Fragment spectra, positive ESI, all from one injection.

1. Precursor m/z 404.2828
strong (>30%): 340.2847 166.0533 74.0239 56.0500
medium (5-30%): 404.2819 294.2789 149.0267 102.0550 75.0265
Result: Ion C21H42NO4S+, likely [M+H]+ of C21H41NO4S; structure open. Likely class: Carboxylic acids and derivatives. (p = 1.00). It comes off at 6.7 min.
Assigned peaks: m/z 404.2819 C21H42NO4S+ (precursor); m/z 340.2847 C20H38NO3+ loss of CH4OS; m/z 294.2789 C19H36NO+ loss of C2H6O3S; m/z 166.0533 C5H12NO3S+; m/z 149.0267 C5H9O3S+; m/z 102.0550 C4H8NO2+; m/z 75.0265 C3H7S+; m/z 74.0239 C2H4NO2+; m/z 56.0500 C3H6N+
Structure candidates for C21H41NO4S [M+H]+, most likely first: 2-(hexadecanoylamino)-4-methylsulfinylbutanoic acid, CCCCCCCCCCCCCCCC(=O)NC(CCS(C)=O)C(=O)O (in silico) 0.16; something else 0.84

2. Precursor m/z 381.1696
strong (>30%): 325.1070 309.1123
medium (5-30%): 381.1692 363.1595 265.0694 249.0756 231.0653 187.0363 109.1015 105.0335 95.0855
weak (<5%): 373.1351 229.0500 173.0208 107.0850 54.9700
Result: Ion formula C23H25O5+; adduct and structure open. Likely class: Benzene and substituted derivatives. (p = 1.00). It comes off at 6.7 min.
Assigned peaks: m/z 381.1692 C23H25O5+ (precursor); m/z 363.1595 C23H23O4+ loss of H2O; m/z 325.1070 C19H17O5+ loss of C4H8; m/z 309.1123 C19H17O4+ loss of C4H8O; m/z 249.0756 C13H13O5+ loss of C10H12; m/z 231.0653 C13H11O4+ loss of C10H14O; m/z 229.0500 C13H9O4+ loss of C10H16O; m/z 109.1015 C8H13+; m/z 107.0850 C8H11+; m/z 105.0335 C7H5O+; m/z 95.0855 C7H11+

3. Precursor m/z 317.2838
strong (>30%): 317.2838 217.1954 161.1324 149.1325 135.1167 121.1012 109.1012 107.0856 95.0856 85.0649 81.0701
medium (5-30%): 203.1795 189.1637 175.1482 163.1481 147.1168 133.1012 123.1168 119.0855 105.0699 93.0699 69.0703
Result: Ion formula C22H37O+; adduct and structure open. (p = 0.99). It comes off at 6.9 min.
Assigned peaks: m/z 317.2838 C22H37O+ (precursor); m/z 217.1954 C16H25+ loss of C6H12O; m/z 203.1795 C15H23+ loss of C7H14O; m/z 189.1637 C14H21+ loss of C8H16O; m/z 175.1482 C13H19+ loss of C9H18O; m/z 163.1481 C12H19+ loss of C10H18O; m/z 161.1324 C12H17+ loss of C10H20O; m/z 149.1325 C11H17+ loss of C11H20O; m/z 147.1168 C11H15+ loss of C11H22O; m/z 135.1167 C10H15+ loss of C12H22O; m/z 133.1012 C10H13+ loss of C12H24O; m/z 123.1168 C9H15+ loss of C13H22O; m/z 121.1012 C9H13+ loss of C13H24O; m/z 119.0855 C9H11+ loss of C13H26O; m/z 109.1012 C8H13+; m/z 107.0856 C8H11+; m/z 105.0699 C8H9+; m/z 95.0856 C7H11+; m/z 93.0699 C7H9+; m/z 85.0649 C5H9O+; m/z 81.0701 C6H9+; m/z 69.0703 C5H9+
Structure candidates for C22H36O [M+H]+, most likely first: CC(=O)C1(C)CCC2C3CCC4CCCCC4(C)C3CCC21C 0.10; CCC1CCC2C3CCC4CC(=O)C(C)CC4(C)C3CCC12C 0.08; something else 0.82

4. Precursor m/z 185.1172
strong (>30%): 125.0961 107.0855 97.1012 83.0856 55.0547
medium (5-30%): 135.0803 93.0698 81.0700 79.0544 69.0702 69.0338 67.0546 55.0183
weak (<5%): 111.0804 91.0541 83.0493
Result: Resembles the [M+H-H2O]+ spectrum of Azelaic acid (O=C(O)CCCCCCCC(=O)O, m/z 171.1016); the precursor differs by +CH2. That gives C10H17O3+. Most simply one more CH2 (methylated form or homolog), position undetermined. It comes off at 5.6 min.
Assigned peaks: m/z 135.0803 C9H11O+ loss of CH6O2; m/z 125.0961 C8H13O+ loss of C2H4O2; m/z 111.0804 C7H11O+ loss of C3H6O2; m/z 107.0855 C8H11+ loss of C2H6O3; m/z 97.1012 C7H13+ loss of C3H4O3; m/z 93.0698 C7H9+ loss of C3H8O3; m/z 91.0541 C7H7+ loss of C3H10O3; m/z 83.0856 C6H11+ loss of C4H6O3; m/z 83.0493 C5H7O+ loss of C5H10O2; m/z 81.0700 C6H9+ loss of C4H8O3; m/z 79.0544 C6H7+ loss of C4H10O3; m/z 69.0702 C5H9+ loss of C5H8O3; m/z 69.0338 C4H5O+ loss of C6H12O2; m/z 67.0546 C5H7+ loss of C5H10O3; m/z 55.0547 C4H7+ loss of C6H10O3; m/z 55.0183 C3H3O+ loss of C7H14O2

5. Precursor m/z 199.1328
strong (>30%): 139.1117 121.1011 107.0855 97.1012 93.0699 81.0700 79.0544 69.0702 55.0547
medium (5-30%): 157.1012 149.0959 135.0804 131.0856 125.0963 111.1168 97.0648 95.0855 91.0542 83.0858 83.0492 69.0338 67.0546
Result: Ion formula C11H19O3+; adduct and structure open. (p = 1.00). It comes off at 6.1 min.
Assigned peaks: m/z 149.0959 C10H13O+ loss of CH6O2; m/z 139.1117 C9H15O+ loss of C2H4O2; m/z 135.0804 C9H11O+ loss of C2H8O2; m/z 131.0856 C10H11+ loss of CH8O3; m/z 125.0963 C8H13O+ loss of C3H6O2; m/z 121.1011 C9H13+ loss of C2H6O3; m/z 111.1168 C8H15+ loss of C3H4O3; m/z 107.0855 C8H11+ loss of C3H8O3; m/z 97.1012 C7H13+ loss of C4H6O3; m/z 97.0648 C6H9O+ loss of C5H10O2; m/z 95.0855 C7H11+ loss of C4H8O3; m/z 93.0699 C7H9+ loss of C4H10O3; m/z 91.0542 C7H7+ loss of C4H12O3; m/z 83.0858 C6H11+ loss of C5H8O3; m/z 83.0492 C5H7O+ loss of C6H12O2; m/z 81.0700 C6H9+ loss of C5H10O3; m/z 79.0544 C6H7+ loss of C5H12O3; m/z 69.0702 C5H9+ loss of C6H10O3; m/z 69.0338 C4H5O+ loss of C7H14O2; m/z 67.0546 C5H7+ loss of C6H12O3; m/z 55.0547 C4H7+ loss of C7H12O3

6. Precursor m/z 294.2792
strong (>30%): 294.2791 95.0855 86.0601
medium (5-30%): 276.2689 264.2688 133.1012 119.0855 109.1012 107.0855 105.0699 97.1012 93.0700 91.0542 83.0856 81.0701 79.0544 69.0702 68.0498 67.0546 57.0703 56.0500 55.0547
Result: Ion formula C19H36NO+; adduct and structure open. (p = 0.99). It comes off at 5.9 min.
Assigned peaks: m/z 294.2791 C19H36NO+ (precursor); m/z 276.2689 C19H34N+ loss of H2O; m/z 264.2688 C18H34N+ loss of CH2O; m/z 133.1012 C10H13+ loss of C9H23NO; m/z 119.0855 C9H11+ loss of C10H25NO; m/z 109.1012 C8H13+ loss of C11H23NO; m/z 107.0855 C8H11+ loss of C11H25NO; m/z 105.0699 C8H9+ loss of C11H27NO; m/z 97.1012 C7H13+ loss of C12H23NO; m/z 95.0855 C7H11+ loss of C12H25NO; m/z 93.0700 C7H9+; m/z 91.0542 C7H7+; m/z 86.0601 C4H8NO+; m/z 83.0856 C6H11+; m/z 81.0701 C6H9+; m/z 79.0544 C6H7+; m/z 69.0702 C5H9+; m/z 68.0498 C4H6N+; m/z 67.0546 C5H7+; m/z 57.0703 C4H9+; m/z 56.0500 C3H6N+; m/z 55.0547 C4H7+

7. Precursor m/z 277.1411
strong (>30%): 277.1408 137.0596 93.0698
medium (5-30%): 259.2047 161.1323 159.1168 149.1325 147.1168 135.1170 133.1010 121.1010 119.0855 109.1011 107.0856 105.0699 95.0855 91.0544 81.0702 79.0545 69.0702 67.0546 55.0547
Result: Ion formula C14H22NaO4+; adduct and structure open. This ion alone may not settle the call. (p = 0.97). It comes off at 5.8 min.
Assigned peaks: m/z 277.1408 C14H22NaO4+ (precursor); m/z 161.1323 C12H17+ loss of C2H5NaO4; m/z 159.1168 C12H15+ loss of C2H7NaO4; m/z 149.1325 C11H17+ loss of C3H5NaO4; m/z 147.1168 C11H15+ loss of C3H7NaO4; m/z 137.0596 C8H9O2+ loss of C6H13NaO2; m/z 135.1170 C10H15+ loss of C4H7NaO4; m/z 133.1010 C10H13+ loss of C4H9NaO4; m/z 121.1010 C9H13+ loss of C5H9NaO4; m/z 119.0855 C9H11+ loss of C5H11NaO4; m/z 109.1011 C8H13+ loss of C6H9NaO4; m/z 107.0856 C8H11+ loss of C6H11NaO4; m/z 105.0699 C8H9+ loss of C6H13NaO4; m/z 95.0855 C7H11+ loss of C7H11NaO4; m/z 93.0698 C7H9+ loss of C7H13NaO4; m/z 91.0544 C7H7+ loss of C7H15NaO4; m/z 81.0702 C6H9+ loss of C8H13NaO4; m/z 79.0545 C6H7+ loss of C8H15NaO4; m/z 69.0702 C5H9+; m/z 67.0546 C5H7+; m/z 55.0547 C4H7+

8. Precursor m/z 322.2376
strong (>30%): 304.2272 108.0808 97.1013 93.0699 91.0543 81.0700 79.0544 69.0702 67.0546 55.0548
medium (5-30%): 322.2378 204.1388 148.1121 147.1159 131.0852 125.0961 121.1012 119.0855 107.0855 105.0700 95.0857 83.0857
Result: Ion formula C19H32NO3+; adduct and structure open. (p = 1.00). It comes off at 6.9 min.
Assigned peaks: m/z 322.2378 C19H32NO3+ (precursor); m/z 304.2272 C19H30NO2+ loss of H2O; m/z 204.1388 C13H18NO+ loss of C6H14O2; m/z 148.1121 C10H14N+ loss of C9H18O3; m/z 147.1159 C11H15+ loss of C8H17NO3; m/z 131.0852 C10H11+ loss of C9H21NO3; m/z 125.0961 C8H13O+ loss of C11H19NO2; m/z 121.1012 C9H13+; m/z 119.0855 C9H11+; m/z 108.0808 C7H10N+; m/z 107.0855 C8H11+; m/z 105.0700 C8H9+; m/z 97.1013 C7H13+; m/z 95.0857 C7H11+; m/z 93.0699 C7H9+; m/z 91.0543 C7H7+; m/z 83.0857 C6H11+; m/z 81.0700 C6H9+; m/z 79.0544 C6H7+; m/z 69.0702 C5H9+; m/z 67.0546 C5H7+; m/z 55.0548 C4H7+

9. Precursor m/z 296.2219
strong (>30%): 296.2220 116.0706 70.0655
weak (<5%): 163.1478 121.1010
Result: Ion formula C17H30NO3+; adduct and structure open. Likely class: Carboxylic acids and derivatives. (p = 0.99). It comes off at 5.9 min.
Assigned peaks: m/z 296.2220 C17H30NO3+ (precursor); m/z 116.0706 C5H10NO2+ loss of C12H20O; m/z 70.0655 C4H8N+

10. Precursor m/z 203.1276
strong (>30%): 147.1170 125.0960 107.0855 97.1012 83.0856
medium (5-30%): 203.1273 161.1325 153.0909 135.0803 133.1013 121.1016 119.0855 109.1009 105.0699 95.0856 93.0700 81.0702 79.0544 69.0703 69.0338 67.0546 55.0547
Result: Ion C10H19O4+, likely [M+H]+ of C10H18O4; structure open. (p = 0.98). It comes off at 5.6 min.
Assigned peaks: m/z 203.1273 C10H19O4+ (precursor); m/z 153.0909 C9H13O2+ loss of CH6O2; m/z 135.0803 C9H11O+ loss of CH8O3; m/z 125.0960 C8H13O+ loss of C2H6O3; m/z 121.1016 C9H13+ loss of CH6O4; m/z 119.0855 C9H11+ loss of CH8O4; m/z 109.1009 C8H13+ loss of C2H6O4; m/z 107.0855 C8H11+ loss of C2H8O4; m/z 105.0699 C8H9+ loss of C2H10O4; m/z 97.1012 C7H13+ loss of C3H6O4; m/z 95.0856 C7H11+ loss of C3H8O4; m/z 93.0700 C7H9+ loss of C3H10O4; m/z 83.0856 C6H11+ loss of C4H8O4; m/z 81.0702 C6H9+ loss of C4H10O4; m/z 79.0544 C6H7+ loss of C4H12O4; m/z 69.0703 C5H9+ loss of C5H10O4; m/z 69.0338 C4H5O+ loss of C6H14O3; m/z 67.0546 C5H7+ loss of C5H12O4; m/z 55.0547 C4H7+ loss of C6H12O4
Structure candidates for C10H18O4 [M+H]+, most likely first: COC(=O)CCCCCCCC(=O)O 0.16; Sebacic acid, O=C(O)CCCCCCCCC(=O)O 0.15; something else 0.69

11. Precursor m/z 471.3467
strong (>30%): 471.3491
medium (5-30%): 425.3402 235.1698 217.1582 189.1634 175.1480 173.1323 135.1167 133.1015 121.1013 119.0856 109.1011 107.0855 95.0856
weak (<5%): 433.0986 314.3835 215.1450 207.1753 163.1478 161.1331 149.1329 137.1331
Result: [M+H]+ of C30H46O4. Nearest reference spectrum enoxolone, CC1(C(=O)O)CCC2(C)CCC3(C)C(=CC(=O)C4C5(C)CCC(O)C(C)(C)C5CCC43C)C2C1; the fit is partial, so an isomer is as likely. Ambiguous: CC1(C(=O)O)CCC2(C)CCC3(C)C(=C2C1)CC(=O)C1C2(C)CCC(O)C(C)(C)C2CCC13C fits too. Compound class: Lipids and lipid-like molecules / Prenol lipids. It comes off at 6.5 min.
Assigned peaks: m/z 471.3491 C30H47O4+ (precursor); m/z 425.3402 C29H45O2+ loss of CH2O2; m/z 235.1698 C15H23O2+; m/z 217.1582 C15H21O+; m/z 189.1634 C14H21+; m/z 175.1480 C13H19+; m/z 173.1323 C13H17+; m/z 161.1331 C12H17+; m/z 149.1329 C11H17+; m/z 135.1167 C10H15+; m/z 133.1015 C10H13+; m/z 121.1013 C9H13+; m/z 119.0856 C9H11+; m/z 109.1011 C8H13+; m/z 107.0855 C8H11+; m/z 95.0856 C7H11+

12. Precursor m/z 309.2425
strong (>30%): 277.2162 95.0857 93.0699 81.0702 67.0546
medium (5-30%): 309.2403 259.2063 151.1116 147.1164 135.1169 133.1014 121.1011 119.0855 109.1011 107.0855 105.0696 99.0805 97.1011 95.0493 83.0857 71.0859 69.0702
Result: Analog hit: FA 18:3;O | [M+H]+ | delta +14.0157 | +CH2. Likely C19H32O3, observed as [M+H]+. Probably one more CH2 (methylated form or homolog); the site is not known. The formula is firmer than the structure. It comes off at 6.7 min.
Assigned peaks: m/z 309.2403 C19H33O3+ (precursor); m/z 277.2162 C18H29O2+ loss of CH4O; m/z 259.2063 C18H27O+ loss of CH6O2; m/z 151.1116 C10H15O+ loss of C9H18O2; m/z 147.1164 C11H15+ loss of C8H18O3; m/z 135.1169 C10H15+ loss of C9H18O3; m/z 133.1014 C10H13+ loss of C9H20O3; m/z 121.1011 C9H13+ loss of C10H20O3; m/z 119.0855 C9H11+ loss of C10H22O3; m/z 109.1011 C8H13+; m/z 107.0855 C8H11+; m/z 105.0696 C8H9+; m/z 99.0805 C6H11O+; m/z 97.1011 C7H13+; m/z 95.0857 C7H11+; m/z 95.0493 C6H7O+; m/z 93.0699 C7H9+; m/z 83.0857 C6H11+; m/z 81.0702 C6H9+; m/z 71.0859 C5H11+; m/z 69.0702 C5H9+; m/z 67.0546 C5H7+

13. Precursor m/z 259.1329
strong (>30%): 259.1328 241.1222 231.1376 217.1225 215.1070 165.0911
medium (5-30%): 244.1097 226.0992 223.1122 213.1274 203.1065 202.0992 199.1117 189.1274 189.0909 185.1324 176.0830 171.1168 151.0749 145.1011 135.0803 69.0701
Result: Ion formula C16H19O3+; adduct and structure open. (p = 1.00). It comes off at 5.1 min.
Assigned peaks: m/z 259.1328 C16H19O3+ (precursor); m/z 244.1097 C15H16O3+•; m/z 241.1222 C16H17O2+ loss of H2O; m/z 231.1376 C15H19O2+ loss of CO; m/z 226.0992 C15H14O2+•; m/z 223.1122 C16H15O+ loss of 2 H2O; m/z 217.1225 C14H17O2+ loss of C2H2O; m/z 215.1070 C14H15O2+ loss of C2H4O; m/z 213.1274 C15H17O+ loss of CH2O2; m/z 203.1065 C13H15O2+ loss of C3H4O; m/z 202.0992 C13H14O2+•; m/z 199.1117 C14H15O+ loss of C2H4O2; m/z 189.1274 C13H17O+ loss of C3H2O2; m/z 189.0909 C12H13O2+ loss of C4H6O; m/z 185.1324 C14H17+ loss of C2H2O3; m/z 176.0830 C11H12O2+•; m/z 171.1168 C13H15+ loss of C3H4O3; m/z 165.0911 C10H13O2+ loss of C6H6O; m/z 151.0749 C9H11O2+ loss of C7H8O; m/z 145.1011 C11H13+ loss of C5H6O3; m/z 135.0803 C9H11O+ loss of C7H8O2; m/z 69.0701 C5H9+ loss of C11H10O3

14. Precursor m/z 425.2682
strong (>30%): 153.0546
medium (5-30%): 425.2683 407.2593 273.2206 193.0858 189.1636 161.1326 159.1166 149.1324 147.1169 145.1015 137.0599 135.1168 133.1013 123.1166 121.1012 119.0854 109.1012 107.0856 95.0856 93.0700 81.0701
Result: Ion formula C27H37O4+; adduct and structure open. Likely class: Prenol lipids. (p = 0.99). It comes off at 6.9 min.
Assigned peaks: m/z 425.2683 C27H37O4+ (precursor); m/z 407.2593 C27H35O3+ loss of H2O; m/z 273.2206 C19H29O+ loss of C8H8O3; m/z 193.0858 C11H13O3+; m/z 189.1636 C14H21+; m/z 161.1326 C12H17+; m/z 159.1166 C12H15+; m/z 153.0546 C8H9O3+; m/z 149.1324 C11H17+; m/z 147.1169 C11H15+; m/z 145.1015 C11H13+; m/z 137.0599 C8H9O2+; m/z 135.1168 C10H15+; m/z 133.1013 C10H13+; m/z 123.1166 C9H15+; m/z 121.1012 C9H13+; m/z 119.0854 C9H11+; m/z 109.1012 C8H13+; m/z 107.0856 C8H11+; m/z 95.0856 C7H11+; m/z 93.0700 C7H9+; m/z 81.0701 C6H9+

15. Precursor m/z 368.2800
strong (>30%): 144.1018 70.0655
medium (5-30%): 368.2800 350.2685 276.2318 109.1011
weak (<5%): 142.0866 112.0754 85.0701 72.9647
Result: Ion formula C21H38NO4+; adduct and structure open. Likely class: Carboxylic acids and derivatives. (p = 1.00). It comes off at 6.8 min.
Assigned peaks: m/z 368.2800 C21H38NO4+ (precursor); m/z 350.2685 C21H36NO3+ loss of H2O; m/z 276.2318 C18H30NO+ loss of C3H8O3; m/z 144.1018 C7H14NO2+; m/z 109.1011 C8H13+; m/z 70.0655 C4H8N+

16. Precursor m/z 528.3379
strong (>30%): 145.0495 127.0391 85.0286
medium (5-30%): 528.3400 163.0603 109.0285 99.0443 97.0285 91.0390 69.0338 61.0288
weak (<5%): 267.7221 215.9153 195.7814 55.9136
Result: Level 2: C24H46O11 | [M+NH4]+ | CCCCCCCCCCCCOC1OC(CO)C(OC2OC(CO)C(O)C(O)C2O)C(O)C1O The spectrum does not place double bonds or branches. Compound class: Lipids and lipid-like molecules / Fatty Acyls. It comes off at 5.1 min.
Assigned peaks: m/z 528.3400 C24H50NO11+ (precursor); m/z 163.0603 C6H11O5+; m/z 145.0495 C6H9O4+; m/z 127.0391 C6H7O3+; m/z 109.0285 C6H5O2+; m/z 99.0443 C5H7O2+; m/z 97.0285 C5H5O2+; m/z 91.0390 C3H7O3+; m/z 85.0286 C4H5O2+; m/z 69.0338 C4H5O+; m/z 61.0288 C2H5O2+

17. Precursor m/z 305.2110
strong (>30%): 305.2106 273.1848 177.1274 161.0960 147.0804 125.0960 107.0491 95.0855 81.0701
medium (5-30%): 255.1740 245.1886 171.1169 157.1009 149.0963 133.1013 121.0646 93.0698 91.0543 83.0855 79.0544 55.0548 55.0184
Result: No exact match. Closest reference: FA 18:3;O2 ([M+H-H2O]+ 293.2111), shifted by +12.0000 (+C). Ion formula C19H29O3+. The formula is firmer than the structure. It comes off at 6.6 min.
Assigned peaks: m/z 305.2106 C19H29O3+ (precursor); m/z 177.1274 C12H17O+ loss of C7H12O2; m/z 171.1169 C13H15+ loss of C6H14O3; m/z 161.0960 C11H13O+ loss of C8H16O2; m/z 157.1009 C12H13+ loss of C7H16O3; m/z 149.0963 C10H13O+ loss of C9H16O2; m/z 147.0804 C10H11O+ loss of C9H18O2; m/z 133.1013 C10H13+ loss of C9H16O3; m/z 125.0960 C8H13O+ loss of C11H16O2; m/z 121.0646 C8H9O+ loss of C11H20O2; m/z 107.0491 C7H7O+ loss of C12H22O2; m/z 95.0855 C7H11+; m/z 93.0698 C7H9+; m/z 91.0543 C7H7+; m/z 83.0855 C6H11+; m/z 81.0701 C6H9+; m/z 79.0544 C6H7+; m/z 55.0548 C4H7+; m/z 55.0184 C3H3O+

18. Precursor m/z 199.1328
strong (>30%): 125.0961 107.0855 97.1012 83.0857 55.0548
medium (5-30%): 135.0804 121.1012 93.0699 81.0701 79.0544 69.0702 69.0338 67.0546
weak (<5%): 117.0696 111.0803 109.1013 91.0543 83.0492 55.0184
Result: Ion formula C11H19O3+; adduct and structure open. (p = 1.00). It comes off at 5.6 min.
Assigned peaks: m/z 135.0804 C9H11O+ loss of C2H8O2; m/z 125.0961 C8H13O+ loss of C3H6O2; m/z 121.1012 C9H13+ loss of C2H6O3; m/z 111.0803 C7H11O+ loss of C4H8O2; m/z 107.0855 C8H11+ loss of C3H8O3; m/z 97.1012 C7H13+ loss of C4H6O3; m/z 93.0699 C7H9+ loss of C4H10O3; m/z 83.0857 C6H11+ loss of C5H8O3; m/z 83.0492 C5H7O+ loss of C6H12O2; m/z 81.0701 C6H9+ loss of C5H10O3; m/z 79.0544 C6H7+ loss of C5H12O3; m/z 69.0702 C5H9+ loss of C6H10O3; m/z 69.0338 C4H5O+ loss of C7H14O2; m/z 67.0546 C5H7+ loss of C6H12O3; m/z 55.0548 C4H7+ loss of C7H12O3; m/z 55.0184 C3H3O+ loss of C8H16O2

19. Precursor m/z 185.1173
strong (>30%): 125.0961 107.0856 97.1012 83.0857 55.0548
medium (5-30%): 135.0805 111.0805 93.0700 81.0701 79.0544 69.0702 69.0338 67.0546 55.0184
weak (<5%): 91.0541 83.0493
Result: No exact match. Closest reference: Azelaic acid, O=C(O)CCCCCCCC(=O)O ([M+H-H2O]+ 171.1016), shifted by +14.0157 (+CH2). Ion formula C10H17O3+. Most simply one more CH2 (methylated form or homolog), position undetermined. It comes off at 5.2 min.
Assigned peaks: m/z 135.0805 C9H11O+ loss of CH6O2; m/z 125.0961 C8H13O+ loss of C2H4O2; m/z 111.0805 C7H11O+ loss of C3H6O2; m/z 107.0856 C8H11+ loss of C2H6O3; m/z 97.1012 C7H13+ loss of C3H4O3; m/z 93.0700 C7H9+ loss of C3H8O3; m/z 91.0541 C7H7+ loss of C3H10O3; m/z 83.0857 C6H11+ loss of C4H6O3; m/z 83.0493 C5H7O+ loss of C5H10O2; m/z 81.0701 C6H9+ loss of C4H8O3; m/z 79.0544 C6H7+ loss of C4H10O3; m/z 69.0702 C5H9+ loss of C5H8O3; m/z 69.0338 C4H5O+ loss of C6H12O2; m/z 67.0546 C5H7+ loss of C5H10O3; m/z 55.0548 C4H7+ loss of C6H10O3; m/z 55.0184 C3H3O+ loss of C7H14O2

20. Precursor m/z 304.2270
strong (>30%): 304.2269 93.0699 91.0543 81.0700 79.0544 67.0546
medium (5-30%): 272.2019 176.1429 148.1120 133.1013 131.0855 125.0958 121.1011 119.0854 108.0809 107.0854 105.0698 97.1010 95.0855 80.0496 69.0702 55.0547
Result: Ion formula C19H30NO2+; adduct and structure open. (p = 0.99). It comes off at 6.9 min.
Assigned peaks: m/z 304.2269 C19H30NO2+ (precursor); m/z 176.1429 C12H18N+ loss of C7H12O2; m/z 148.1120 C10H14N+ loss of C9H16O2; m/z 133.1013 C10H13+ loss of C9H17NO2; m/z 131.0855 C10H11+ loss of C9H19NO2; m/z 125.0958 C8H13O+ loss of C11H17NO; m/z 121.1011 C9H13+ loss of C10H17NO2; m/z 119.0854 C9H11+ loss of C10H19NO2; m/z 108.0809 C7H10N+ loss of C12H20O2; m/z 107.0854 C8H11+ loss of C11H19NO2; m/z 105.0698 C8H9+ loss of C11H21NO2; m/z 97.1010 C7H13+; m/z 95.0855 C7H11+; m/z 93.0699 C7H9+; m/z 91.0543 C7H7+; m/z 81.0700 C6H9+; m/z 80.0496 C5H6N+; m/z 79.0544 C6H7+; m/z 69.0702 C5H9+; m/z 67.0546 C5H7+; m/z 55.0547 C4H7+

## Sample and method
Source given for the study: environmental samples
Acquired on: Q Exactive
Method: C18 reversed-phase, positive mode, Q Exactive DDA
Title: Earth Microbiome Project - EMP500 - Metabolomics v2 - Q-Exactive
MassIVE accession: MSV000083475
